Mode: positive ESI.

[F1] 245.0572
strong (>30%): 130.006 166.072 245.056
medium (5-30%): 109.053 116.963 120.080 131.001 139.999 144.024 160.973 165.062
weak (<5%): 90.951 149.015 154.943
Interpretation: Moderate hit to Aldoxycarb, CNC(=O)ON=CC(C)(C)S(C)(=O)=O; C7H14N2O4S as [M+Na]+. The formula is firmer than the structure. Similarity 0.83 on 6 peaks. Retention time: 1.7 min.
Fragment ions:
- 245.056 C7H14N2NaO4S+ (precursor)
- 109.053 C6H7NO+•

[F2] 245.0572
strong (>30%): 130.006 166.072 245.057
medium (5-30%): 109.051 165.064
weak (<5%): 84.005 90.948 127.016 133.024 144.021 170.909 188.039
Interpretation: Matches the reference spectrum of Aldoxycarb. Formula C7H14N2O4S, ion [M+Na]+, structure O=S(C)(=O)C(C)(C)C=NOC(=O)NC. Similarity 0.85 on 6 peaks. Retention time: 1.8 min.
Fragment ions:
- 245.057 C7H14N2NaO4S+ (precursor)
- 188.039 C7H10NO3S+ (H4NNaO lost)
- 165.064 C6H10N2NaO2+ (CH4O2S lost)

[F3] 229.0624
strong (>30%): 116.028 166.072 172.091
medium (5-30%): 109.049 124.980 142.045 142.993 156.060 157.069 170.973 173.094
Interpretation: C7H14N2O3S, seen as [M+Na]+. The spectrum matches Aldicarb sulfoxide, C(C)(C)(C=NOC(=O)NC)S(C)=O (MSI level 2). Isomers are not excluded. Class: Organic acids and derivatives > Organic carbonic acids and derivatives. Retention time: 1.8 min.

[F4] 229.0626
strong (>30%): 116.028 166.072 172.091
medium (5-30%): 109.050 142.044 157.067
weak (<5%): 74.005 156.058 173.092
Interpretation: C7H14N2O3S, seen as [M+Na]+. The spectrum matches Aldicarb sulfoxide, CNC(=O)ON=CC(C)(C)S(C)=O (MSI level 2). (Organic acids and derivatives > Organic carbonic acids and derivatives). Retention time: 1.9 min.
Fragment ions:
- 157.067 C6H14NaOS+ (CN2O2 lost)

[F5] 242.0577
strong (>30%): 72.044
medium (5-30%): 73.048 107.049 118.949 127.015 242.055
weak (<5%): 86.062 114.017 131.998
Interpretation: Best structure, with high confidence: CNC(=O)ON=C(SC)C(=O)N(C)C (C7H13N3O3S, [M+Na]+). Confidence 0.90. Retention time: 1.9 min.
Ranked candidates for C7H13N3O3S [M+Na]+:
- 0.90 CNC(=O)ON=C(SC)C(=O)N(C)C
- 0.10 something else
Fragment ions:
- 242.055 C7H13N3NaO3S+ (precursor)
- 114.017 C2H5NNaO3+
- 72.044 C3H6NO+

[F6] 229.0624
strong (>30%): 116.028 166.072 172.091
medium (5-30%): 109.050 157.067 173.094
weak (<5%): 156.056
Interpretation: Aldicarb sulfoxide, C7H14N2O3S, [M+Na]+, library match (level 2). SMILES CNC(=O)ON=CC(C)(C)S(C)=O. (Organic acids and derivatives > Organic carbonic acids and derivatives). Retention time: 1.9 min.
Fragment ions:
- 157.067 C6H14NaOS+ (CN2O2 lost)

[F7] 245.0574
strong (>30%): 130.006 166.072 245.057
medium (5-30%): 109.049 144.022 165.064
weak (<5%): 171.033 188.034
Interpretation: [M+Na]+ of Aldoxycarb (C7H14N2O4S); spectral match. CNC(=O)ON=CC(C)(C)S(C)(=O)=O Could also be Butoxycarboxim (CNC(=O)ON=C(C)C(C)S(C)(=O)=O). Retention time: 2.0 min.
Fragment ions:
- 245.057 C7H14N2NaO4S+ (precursor)
- 165.064 C6H10N2NaO2+ (CH4O2S lost)
- 109.049 C3H9O4+

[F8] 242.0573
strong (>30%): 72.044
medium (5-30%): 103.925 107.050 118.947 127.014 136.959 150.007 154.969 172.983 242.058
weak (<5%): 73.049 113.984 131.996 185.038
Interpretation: [M+Na]+ of C7H13N3O3S; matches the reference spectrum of CNC(=O)ON=C(SC)C(=O)N(C)C. Retention time: 2.0 min.
Fragment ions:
- 242.058 C7H13N3NaO3S+ (precursor)
- 185.038 C7H9N2O2S+ (H4NNaO lost)
- 127.014 C4H3N2O3+
- 72.044 C3H6NO+

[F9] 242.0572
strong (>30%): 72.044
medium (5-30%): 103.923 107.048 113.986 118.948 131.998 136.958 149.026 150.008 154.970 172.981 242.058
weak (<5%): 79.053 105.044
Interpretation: Not annotated. Retention time: 2.0 min.

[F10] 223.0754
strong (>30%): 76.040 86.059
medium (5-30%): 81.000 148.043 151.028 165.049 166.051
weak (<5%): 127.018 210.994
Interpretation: [M+H]+ of Aldoxycarb (C7H14N2O4S); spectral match. CNC(=O)ON=CC(C)(C)S(C)(=O)=O. Class: Organosulfur compounds / Sulfonyls. Retention time: 2.1 min.
Fragment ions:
- 148.043 C5H10NO2S+ (*N=CC(C)(C)S(C)(=O)=O)
- 86.059 C4H8NO+
- 81.000 CH5O2S+
- 76.040 C2H6NO2+

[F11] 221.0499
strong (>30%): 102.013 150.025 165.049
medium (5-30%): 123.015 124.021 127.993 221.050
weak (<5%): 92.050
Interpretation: Thidiazuron, C9H8N4OS, [M+H]+, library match (level 2). SMILES O=C(Nc1ccccc1)Nc1cnns1. Belongs to Benzenoids > Benzene and substituted derivatives. Retention time: 2.1 min.
Fragment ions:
- 221.050 C9H9N4OS+ (precursor)
- 165.049 C8H9N2S+ (CN2O lost)
- 150.025 C7H6N2S+•
- 124.021 C6H6NS+ (C3H3N3O lost)
- 92.050 C6H6N+ (*Nc1ccccc1)

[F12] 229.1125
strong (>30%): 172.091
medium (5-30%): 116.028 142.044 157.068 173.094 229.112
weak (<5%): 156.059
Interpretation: Tebuthiuron, C9H16N4OS, [M+H]+, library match (level 2). SMILES C(=O)(NC)N(C)c1nnc(C(C)(C)C)s1. Belongs to Azoles. Retention time: 2.2 min.
Fragment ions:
- 229.112 C9H17N4OS+ (precursor)
- 172.091 C7H14N3S+ (*N(C)c1nnc(C(C)(C)C)s1)
- 156.059 C6H10N3S+ (C3H7NO lost)
- 142.044 C5H8N3S+ (C4H9NO lost)
- 116.028 C3H6N3S+

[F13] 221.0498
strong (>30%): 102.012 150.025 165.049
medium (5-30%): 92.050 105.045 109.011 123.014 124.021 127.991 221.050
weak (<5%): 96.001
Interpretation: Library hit: Thidiazuron; C9H8N4OS; [M+H]+; O=C(Nc1ccccc1)Nc1cnns1. Retention time: 2.2 min.
Fragment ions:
- 221.050 C9H9N4OS+ (precursor)
- 165.049 C8H9N2S+ (CN2O lost)
- 150.025 C7H6N2S+•
- 127.991 C3H2N3OS+ (C6H7N lost)
- 124.021 C6H6NS+ (C3H3N3O lost)
- 109.011 C6H5S+
- 105.045 C6H5N2+
- 92.050 C6H6N+ (*Nc1ccccc1)

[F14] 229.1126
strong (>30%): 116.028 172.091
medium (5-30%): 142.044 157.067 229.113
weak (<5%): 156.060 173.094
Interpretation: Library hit: Tebuthiuron; C9H16N4OS; [M+H]+; c1(N(C)C(=O)NC)nnc(C(C)(C)C)s1. Stereochemistry is not determined. Compound class: Organoheterocyclic compounds / Azoles. Retention time: 2.3 min.
Fragment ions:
- 229.113 C9H17N4OS+ (precursor)
- 172.091 C7H14N3S+ (*N(C)c1nnc(C(C)(C)C)s1)
- 156.060 C6H10N3S+ (C3H7NO lost)
- 142.044 C5H8N3S+ (C4H9NO lost)
- 116.028 C3H6N3S+

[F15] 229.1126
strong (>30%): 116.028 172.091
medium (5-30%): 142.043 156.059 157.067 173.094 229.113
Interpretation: Level 2: Tebuthiuron | C9H16N4OS | [M+H]+ | CNC(=O)N(C)c1nnc(C(C)(C)C)s1. Retention time: 2.3 min.
Fragment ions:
- 229.113 C9H17N4OS+ (precursor)
- 172.091 C7H14N3S+ (*N(C)c1nnc(C(C)(C)C)s1)
- 156.059 C6H10N3S+ (C3H7NO lost)
- 142.043 C5H8N3S+ (C4H9NO lost)
- 116.028 C3H6N3S+

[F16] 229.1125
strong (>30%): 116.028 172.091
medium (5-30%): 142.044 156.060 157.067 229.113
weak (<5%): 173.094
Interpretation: Putatively Tebuthiuron (C9H16N4OS, [M+H]+): CNC(=O)N(C)c1nnc(C(C)(C)C)s1. Class: Azoles. Retention time: 2.3 min.
Fragment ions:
- 229.113 C9H17N4OS+ (precursor)
- 172.091 C7H14N3S+ (*N(C)c1nnc(C(C)(C)C)s1)
- 156.060 C6H10N3S+ (C3H7NO lost)
- 142.044 C5H8N3S+ (C4H9NO lost)
- 116.028 C3H6N3S+

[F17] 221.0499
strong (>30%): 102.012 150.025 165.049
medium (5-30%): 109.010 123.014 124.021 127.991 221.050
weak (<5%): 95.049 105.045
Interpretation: Level 2: Thidiazuron | C9H8N4OS | [M+H]+ | c1cccc(NC(=O)Nc2cnns2)c1. (Benzene and substituted derivatives). Retention time: 2.4 min.
Fragment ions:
- 221.050 C9H9N4OS+ (precursor)
- 165.049 C8H9N2S+ (CN2O lost)
- 150.025 C7H6N2S+•
- 127.991 C3H2N3OS+ (C6H7N lost)
- 124.021 C6H6NS+ (C3H3N3O lost)
- 123.014 C6H5NS+•
- 109.010 C6H5S+
- 105.045 C6H5N2+
- 95.049 C6H7O+

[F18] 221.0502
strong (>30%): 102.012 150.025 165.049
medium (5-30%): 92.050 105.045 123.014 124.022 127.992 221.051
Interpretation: Thidiazuron, C9H8N4OS, [M+H]+, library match (level 2). SMILES O=C(Nc1ccccc1)Nc1cnns1 No standard was run, so an isomer is possible. Retention time: 2.4 min.
Fragment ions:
- 221.051 C9H9N4OS+ (precursor)
- 165.049 C8H9N2S+ (CN2O lost)
- 150.025 C7H6N2S+•
- 127.992 C3H2N3OS+ (C6H7N lost)
- 124.022 C6H6NS+ (C3H3N3O lost)
- 123.014 C6H5NS+•
- 105.045 C6H5N2+
- 92.050 C6H6N+ (*Nc1ccccc1)

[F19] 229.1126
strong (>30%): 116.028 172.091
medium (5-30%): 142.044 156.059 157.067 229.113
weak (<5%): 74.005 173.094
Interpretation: Putatively Tebuthiuron (C9H16N4OS, [M+H]+): CNC(=O)N(C)c1nnc(C(C)(C)C)s1. Belongs to Azoles. Retention time: 2.4 min.
Fragment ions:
- 229.113 C9H17N4OS+ (precursor)
- 172.091 C7H14N3S+ (*N(C)c1nnc(C(C)(C)C)s1)
- 156.059 C6H10N3S+ (C3H7NO lost)
- 142.044 C5H8N3S+ (C4H9NO lost)
- 116.028 C3H6N3S+
- 74.005 C2H4NS+

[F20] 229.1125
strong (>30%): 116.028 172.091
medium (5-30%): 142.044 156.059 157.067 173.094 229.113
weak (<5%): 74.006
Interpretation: [M+H]+ of Tebuthiuron (C9H16N4OS); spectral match. CNC(=O)N(C)c1nnc(C(C)(C)C)s1. Retention time: 2.4 min.
Fragment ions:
- 229.113 C9H17N4OS+ (precursor)
- 172.091 C7H14N3S+ (*N(C)c1nnc(C(C)(C)C)s1)
- 156.059 C6H10N3S+ (C3H7NO lost)
- 142.044 C5H8N3S+ (C4H9NO lost)
- 116.028 C3H6N3S+
- 74.006 C2H4NS+

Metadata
Mass spectrometer: maXis
Run details: run type: standard; material: pesticide standard mix 2; method: LC-MS/MS, qTOF maXis II HD
Study: Pesticide standards on the qTOF Maxis II HD in positive and negative ionisation mode. Collected for the EU project 3D-Plant2Cells
Accession: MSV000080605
